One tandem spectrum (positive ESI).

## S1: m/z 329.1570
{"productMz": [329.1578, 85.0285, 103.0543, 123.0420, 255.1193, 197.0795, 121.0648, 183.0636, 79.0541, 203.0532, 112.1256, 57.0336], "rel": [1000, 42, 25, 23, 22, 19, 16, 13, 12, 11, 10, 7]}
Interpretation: Ion C14H26NaO7+, likely [M+Na]+ of C14H26O7; structure open. Confidence 0.91. tR 4.5 min. Energy setting: 60.
Peak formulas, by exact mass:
329.1578 C14H26NaO7+ precursor
203.0532 C6H12NaO6+
197.0795 C8H14NaO4+
183.0636 C7H12NaO4+
123.0420 C5H8NaO2+
121.0648 C8H9O+
103.0543 C8H7+
85.0285 C4H5O2+
79.0541 C6H7+
57.0336 C3H5O+

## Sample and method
Organism or sample type: Cormus domestica
Acquired on: Thermo Q Exactive Orbitrap
This injection: method: positive mode, data-dependent top5 MS2; material: fruit; extract: ethanol:water 4:1; time: T2 (ripening stage 2); chromatography: Reversed phase; ACQUITY UPLC BEH C18 (100 x 2.1mm,1.7um)
Study: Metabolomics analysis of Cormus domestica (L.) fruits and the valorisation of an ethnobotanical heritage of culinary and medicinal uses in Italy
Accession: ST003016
